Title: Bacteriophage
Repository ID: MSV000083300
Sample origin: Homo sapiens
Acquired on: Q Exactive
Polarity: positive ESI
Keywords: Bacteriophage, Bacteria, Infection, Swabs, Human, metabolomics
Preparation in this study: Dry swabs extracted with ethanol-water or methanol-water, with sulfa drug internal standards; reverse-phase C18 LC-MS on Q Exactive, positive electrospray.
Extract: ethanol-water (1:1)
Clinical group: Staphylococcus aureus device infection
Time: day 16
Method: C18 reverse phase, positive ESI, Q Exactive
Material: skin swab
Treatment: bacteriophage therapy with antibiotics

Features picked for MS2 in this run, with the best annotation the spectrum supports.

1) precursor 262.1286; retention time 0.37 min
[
[69.034, 10] <C4H5O+>,
[70.065, 10] <C4H8N+>,
[72.081, 36] <C4H10N+>,
[81.034, 6] <C5H5O+>,
[84.044, 5] <C4H6NO+>,
[84.081, 22] <C5H10N+>,
[85.029, 16] <C4H5O2+>,
[86.096, 5] <C5H12N+>,
[87.031, 5],
[87.044, 5] <C4H7O2+>,
[97.028, 18] <C5H5O2+>,
[98.060, 5] <C5H8NO+>,
[99.044, 6] <C5H7O2+>,
[102.091, 10] <C5H12NO+>,
[104.107, 11] <C5H14NO+>,
[112.039, 5] <C5H6NO2+>,
[114.092, 9] <C6H12NO+>,
[116.071, 6] <C5H10NO2+>,
[118.086, 34] <C5H12NO2+>,
[127.039, 16] <C6H7O3+>,
[130.050, 5] <C5H8NO3+>,
[130.086, 28] <C6H12NO2+>,
[143.058, 10],
[150.092, 7] <C9H12NO+>,
[154.086, 4] <C8H12NO2+>,
[160.097, 4] <C7H14NO3+>,
[161.068, 5],
[175.119, 5],
[180.065, 6] <C9H10NO3+ (C2H10O3 lost)>,
[196.096, 10] <C10H14NO3+ (CH6O3 lost)>,
[198.112, 31] <C10H16NO3+ (CH2O2 + H2O lost)>,
[216.123, 100] <C10H18NO4+ (CH2O2 lost)>,
[226.071, 5],
[234.134, 9] <C10H20NO5+ (CO lost)>,
[244.118, 83] <C11H18NO5+ (H2O lost)>,
[262.128, 92] <C11H20NO6+ (precursor)>
]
Composition C11H20NO6+; not identified further.
Possible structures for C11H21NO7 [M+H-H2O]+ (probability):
  N-(1-Deoxy-1-fructosyl)valine, CC(C)C(NCC1(O)OC(CO)C(O)C1O)C(=O)O, p=15%
  CC(C)C(NCC(=O)C(O)C(O)C(O)CO)C(=O)O, p=10%
  N-(1-deoxy-fructopyranos-1-yl)-valine betaine, CC(C)C(NCC1(O)OCC(O)C(O)C1O)C(=O)O, p=4%
  something else, p=71%

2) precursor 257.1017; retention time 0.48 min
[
[71.050, 5] <C4H7O+>,
[73.029, 8] <C3H5O2+>,
[85.029, 7] <C4H5O2+>,
[89.060, 6] <C4H9O2+>,
[107.049, 6] <C7H7O+>,
[109.028, 4] <C6H5O2+>,
[125.060, 15] <C7H9O2+>,
[139.050, 4],
[141.055, 9] <C7H9O3+>,
[147.044, 5] <C9H7O2+>,
[153.055, 100] <C8H9O3+>,
[154.026, 4],
[167.070, 50] <C9H11O3+ (C3H6O3 lost)>,
[169.050, 98] <C8H9O4+ (C4H8O2 lost)>,
[170.057, 27] <C8H10O4+•>,
[177.055, 6] <C10H9O3+ (C2H8O3 lost)>,
[179.071, 4] <C10H11O3+ (C2H6O3 lost)>,
[207.065, 9] <C11H11O4+ (CH6O2 lost)>,
[257.102, 19] <C12H17O6+ (precursor)>
]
Best ion formula, uncertain: C12H17O6+.

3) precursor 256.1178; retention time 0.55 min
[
[84.086, 6],
[85.029, 15] <C4H5O2+>,
[86.060, 20] <C4H8NO+>,
[87.044, 48] <C4H7O2+>,
[97.040, 8],
[109.065, 10] <C7H9O+>,
[116.070, 8] <C5H10NO2+>,
[126.055, 38] <C6H8NO2+>,
[128.897, 7],
[131.069, 8] <C6H11O3+>,
[135.044, 19] <C8H7O2+>,
[136.077, 9] <C8H10NO+>,
[138.091, 10] <C8H12NO+>,
[152.071, 22] <C8H10NO2+>,
[153.054, 10] <C8H9O3+>,
[164.071, 10] <C9H10NO2+ (C3H8O3 lost)>,
[166.086, 18] <C9H12NO2+ (C3H6O3 lost)>,
[169.073, 16] <C8H11NO3+•>,
[170.044, 22] <C7H8NO4+ (C5H10O lost)>,
[170.209, 8],
[176.033, 7],
[178.086, 21] <C10H12NO2+ (C2H6O3 lost)>,
[192.066, 9] <C10H10NO3+ (C2H8O2 lost)>,
[192.101, 20] <C11H14NO2+ (CH2O2 + H2O lost)>,
[196.096, 12] <C10H14NO3+ (C2H4O2 lost)>,
[198.113, 8] <C10H16NO3+ (C2H2O2 lost)>,
[210.076, 17] <C10H12NO4+ (C2H6O lost)>,
[215.058, 11],
[220.062, 8],
[220.097, 29] <C12H14NO3+ (2 H2O lost)>,
[226.109, 9],
[238.072, 23],
[238.107, 76] <C12H16NO4+ (H2O lost)>,
[256.117, 100] <C12H18NO5+ (precursor)>
]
Composition C12H18NO5+; not identified further.

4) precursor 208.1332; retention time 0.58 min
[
[87.044, 44] <C4H7O2+>,
[105.070, 5] <C8H9+>,
[122.060, 11] <C7H8NO+ (C5H10O lost)>,
[122.096, 75] <C8H12N+ (C4H6O2 lost)>,
[134.060, 3] <C8H8NO+ (C4H10O lost)>,
[134.096, 9] <C9H12N+ (C3H6O2 lost)>,
[144.081, 4] <C10H10N+ (C2H8O2 lost)>,
[149.059, 10] <C9H9O2+ (C3H9N lost)>,
[162.054, 3],
[162.065, 3],
[162.091, 47] <C10H12NO+ (C2H6O lost)>,
[163.039, 4],
[180.065, 3],
[184.970, 4],
[190.050, 3],
[190.086, 12],
[208.133, 100] <C12H18NO2+ (precursor)>
]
Composition C12H18NO2+; not identified further.

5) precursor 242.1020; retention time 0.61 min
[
[50.025, 5],
[69.034, 6] <C4H5O+>,
[74.022, 5],
[83.060, 13],
[84.044, 8] <C4H6NO+>,
[85.029, 8] <C4H5O2+>,
[86.060, 9] <C4H8NO+>,
[86.096, 7] <C5H12N+>,
[87.044, 20] <C4H7O2+>,
[96.044, 7] <C5H6NO+>,
[98.060, 12] <C5H8NO+>,
[112.039, 7] <C5H6NO2+>,
[112.076, 16] <C6H10NO+>,
[114.066, 7],
[124.039, 30] <C6H6NO2+>,
[128.107, 7] <C7H14NO+>,
[138.055, 16] <C7H8NO2+>,
[156.029, 9] <C6H6NO4+ (C5H10O lost)>,
[162.145, 6],
[164.070, 11] <C9H10NO2+ (C2H6O3 lost)>,
[166.049, 7] <C8H8NO3+ (C3H8O2 lost)>,
[168.066, 7] <C8H10NO3+ (C3H6O2 lost)>,
[178.087, 17] <C10H12NO2+ (CH2O2 + H2O lost)>,
[180.065, 7] <C9H10NO3+ (C2H6O2 lost)>,
[182.081, 12] <C9H12NO3+ (C2H4O2 lost)>,
[196.061, 9] <C9H10NO4+ (C2H6O lost)>,
[196.097, 22] <C10H14NO3+ (CH2O2 lost)>,
[196.133, 9],
[200.091, 39] <C9H14NO4+ (C2H2O lost)>,
[201.043, 6],
[206.082, 13] <C11H12NO3+ (2 H2O lost)>,
[224.056, 15],
[224.092, 44] <C11H14NO4+ (H2O lost)>,
[224.128, 8],
[224.164, 9],
[242.102, 100] <C11H16NO5+ (precursor)>
]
Composition C11H16NO5+; not identified further. This ion alone may not settle the call.

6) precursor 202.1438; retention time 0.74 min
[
[71.049, 4],
[81.070, 6],
[86.060, 58] <C4H8NO+>,
[87.044, 32] <C4H7O2+>,
[98.060, 9],
[99.044, 33],
[116.107, 17] <C6H14NO+ (C4H6O2 lost)>,
[156.139, 4] <C9H18NO+ (CH2O2 lost)>,
[170.042, 4],
[171.086, 17],
[184.133, 100] <C10H18NO2+ (H2O lost)>,
[202.144, 24] <C10H20NO3+ (precursor)>
]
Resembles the [M+H]+ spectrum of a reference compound (CCCCCCNCCCC(=O)O, m/z 188.1645); the precursor differs by +O -H2. Ion C10H20NO3+, neutral C10H19NO3. The scaffold is a hypothesis.

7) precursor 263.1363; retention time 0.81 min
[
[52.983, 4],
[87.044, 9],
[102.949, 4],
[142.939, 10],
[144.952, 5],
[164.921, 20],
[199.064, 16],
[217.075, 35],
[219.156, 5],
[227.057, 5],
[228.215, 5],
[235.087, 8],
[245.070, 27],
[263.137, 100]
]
No annotation.

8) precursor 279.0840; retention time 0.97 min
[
[95.864, 6],
[123.044, 13] <C7H7O2+>,
[149.023, 9] <C8H5O3+>,
[166.133, 6],
[261.072, 10] <C12H14NaO5+ (H2O lost)>,
[279.085, 100] <C12H16NaO6+ (precursor)>
]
Composition C12H16NaO6+; not identified further.

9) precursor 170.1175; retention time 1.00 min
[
[56.050, 14] <C3H6N+>,
[56.965, 10],
[67.055, 8] <C5H7+>,
[79.055, 12] <C6H7+ (C3H9NO2 lost)>,
[81.070, 6] <C6H9+ (C3H7NO2 lost)>,
[93.070, 51] <C7H9+ (C2H7NO2 lost)>,
[94.065, 5] <C6H8N+ (C3H8O2 lost)>,
[96.081, 7] <C6H10N+ (C3H6O2 lost)>,
[98.060, 10] <C5H8NO+ (C4H8O lost)>,
[106.073, 6],
[107.086, 26] <C8H11+ (CH5NO2 lost)>,
[110.060, 9] <C6H8NO+ (C3H8O lost)>,
[110.067, 6],
[111.044, 11] <C6H7O2+ (C3H9N lost)>,
[111.080, 6] <C7H11O+ (C2H5NO lost)>,
[117.070, 9] <C9H9+ (2 H2O + NH3 lost)>,
[123.080, 6] <C8H11O+ (CH5NO lost)>,
[124.076, 32] <C7H10NO+ (C2H6O lost)>,
[124.084, 9],
[124.112, 11] <C8H14N+ (CH2O2 lost)>,
[128.986, 6],
[134.097, 5] <C9H12N+ (2 H2O lost)>,
[135.080, 29] <C9H11O+ (H2O + NH3 lost)>,
[137.018, 18],
[139.039, 24],
[142.058, 13],
[146.023, 9],
[152.079, 8],
[152.107, 100] <C9H14NO+ (H2O lost)>,
[153.031, 6],
[153.091, 12] <C9H13O2+ (NH3 lost)>,
[155.034, 12],
[155.058, 11],
[156.029, 5],
[157.014, 6],
[170.117, 87] <C9H16NO2+ (precursor)>
]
Ion C9H16NO2+, likely [M+H]+ of C9H15NO2; structure open.
Possible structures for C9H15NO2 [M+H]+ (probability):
  1-(aminomethyl)-5-methyl-8-oxabicyclo[3.2.1]octan-3-one, CC12CCC(CN)(CC(=O)C1)O2, p=8%
  NCC1(CC(=O)O)CC=CCC1 (in silico), p=6%
  something else, p=86%

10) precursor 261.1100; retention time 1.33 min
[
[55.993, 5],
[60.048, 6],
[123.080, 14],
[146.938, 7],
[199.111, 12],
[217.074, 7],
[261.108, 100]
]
Not annotated.

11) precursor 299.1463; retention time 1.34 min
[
[85.990, 1],
[223.095, 1] <C10H16NaO4+ (C3H8O2 lost)>,
[224.093, 1],
[225.111, 1],
[239.126, 6] <C11H20NaO4+ (C2H4O2 lost)>,
[241.104, 1],
[251.125, 10] <C12H20NaO4+ (CH4O2 lost)>,
[281.136, 16] <C13H22NaO5+ (H2O lost)>,
[299.146, 100] <C13H24NaO6+ (precursor)>
]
Ion C13H24NaO6+, likely [M+Na]+ of C13H24O6; structure open.

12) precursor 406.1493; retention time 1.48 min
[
[87.044, 6] <C4H7O2+>,
[104.070, 42] <C4H10NO2+>,
[123.044, 15] <C7H7O2+>,
[139.039, 6] <C7H7O3+>,
[147.043, 9] <C9H7O2+>,
[151.039, 56] <C8H7O3+>,
[181.050, 8] <C9H9O4+>,
[193.050, 6] <C10H9O4+>,
[285.076, 7] <C16H13O5+>,
[303.086, 100] <C16H15O6+>
]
Composition C20H24NO8+; not identified further.
